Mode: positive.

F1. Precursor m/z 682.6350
strong (>30%): 682.6354 [C42H84NO5+ (precursor)] 665.6320 664.6232 [C42H82NO4+ (loss of H2O)] 280.2637 [C18H34NO+]
medium (5-30%): 680.5411 679.5161 666.6335 647.6311 646.6166 [C42H80NO3+ (loss of 2 H2O)] 628.5927 [C38H78NO5+ (loss of C4H6)] 316.2855 [C18H38NO3+] 311.2986 [C20H39O2+] 298.2754 [C18H36NO2+] 284.2691 283.2639 [C18H35O2+] 281.2686 268.2647 [C17H34NO+] 263.2658 262.2535 [C18H32N+] 149.1315 147.1191 [C11H15+] 133.1002 133.0873 81.0701 [C6H9+]
weak (<5%): 678.5851 384.3786 255.2331 250.2608 245.2216 227.2007 121.1018 [C9H13+] 109.1013 [C8H13+] 97.1006 [C7H13+] 84.0810
Likely formula C42H83NO5 ([M+H]+, ion C42H84NO5+). Likely class: Sphingolipids. Eluted at 8.7 min.

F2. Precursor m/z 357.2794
strong (>30%): 357.2811 [C24H37O2+ (precursor)] 133.1021 [C10H13+] 95.0897
medium (5-30%): 275.1959 271.2060 [C19H27O+ (loss of C5H10O)] 263.2005 [C17H27O2+ (loss of C7H10)] 261.1838 [C17H25O2+ (loss of C7H12)] 247.1641 237.1681 215.1823 [C16H23+ (loss of C8H14O2)] 201.1644 [C15H21+ (loss of C9H16O2)] 195.1418 193.1290 187.1452 177.1357 163.1459 159.1166 [C12H15+ (loss of C12H22O2)] 148.0557 143.0867 [C11H11+] 135.1192 119.0876 [C9H11+] 107.0861 [C8H11+] 105.0706 [C8H9+] 105.0433 81.0685 79.0512
weak (<5%): 153.0872
The ion is C24H37O2+. Eluted at 9.3 min.

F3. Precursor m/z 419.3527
strong (>30%): 419.3524 [C27H47O3+ (precursor)] 153.0555 [C8H9O3+]
medium (5-30%): 154.0592 141.0554 [C7H9O3+] 125.0609 [C7H9O2+]
Likely formula C27H46O3 ([M+H]+, ion C27H47O3+). Eluted at 8.1 min.
Ranked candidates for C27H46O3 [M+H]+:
- CCCCCCCCCCCCCCCCCCCCC1=CC(=O)C=C(OC)C1=O (in silico) 8%
- COc1c(O)cc(O)cc1CCC(C)CCCC(C)CCCC(C)CCC=C(C)C 4%
- none of these 88%

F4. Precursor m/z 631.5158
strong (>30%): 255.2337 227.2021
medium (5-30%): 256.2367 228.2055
Unknown. Eluted at 8.4 min.

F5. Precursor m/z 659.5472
strong (>30%): 283.2661 [C18H35O2+] 255.2337 [C16H31O2+] 227.2023 [C14H27O2+]
medium (5-30%): 527.3919 405.3531 311.2957 [C20H39O2+] 284.2692 256.2370 228.2064 199.1696 [C12H23O2+] 120.0462
weak (<5%): 203.1799 138.0552 133.1033
The ion is C38H75O8+. This ion alone may not settle the call. Eluted at 9.0 min.

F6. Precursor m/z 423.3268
strong (>30%): 165.0921 [C10H13O2+] 81.0702 [C6H9+]
medium (5-30%): 423.3276 [C29H43O2+ (precursor)] 421.3492 231.1393 [C15H19O2+ (loss of C14H24)] 205.1244 [C13H17O2+] 203.1080 [C13H15O2+] 166.0973 149.1329 [C11H17+] 149.0985 [C10H13O+] 137.1354 137.0967 [C9H13O+] 135.1180 [C10H15+] 123.1175 [C9H15+] 121.1010 [C9H13+] 119.0860 [C9H11+] 109.1006 [C8H13+] 95.0857 [C7H11+] 93.0702 [C7H9+]
weak (<5%): 273.1872 259.2410 255.1752 219.1398 [C14H19O2+] 191.1837 191.1061 [C12H15O2+] 177.0922 164.0849 133.1009 107.0859 [C8H11+] 97.1018 79.0545
The ion is C29H43O2+. Likely class: Prenol lipids. Eluted at 8.0 min.
Ranked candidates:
- Vatiquinone, CC(C)=CCCC(C)=CCCC(C)=CCCC(C)(O)CCC1=C(C)C(=O)C(C)=C(C)C1=O as [M+H-H2O]+ 30%
- CC(C)=CCCC(C)=CC=CC(C)=CCCC1(C)CCc2c(C)c(O)c(C)c(C)c2O1 as [M+H]+ 10%
- none of these 60%

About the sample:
Source: Homo sapiens
MS platform: maXis
Sample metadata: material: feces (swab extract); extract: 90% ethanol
Project: AMG 500 09202016
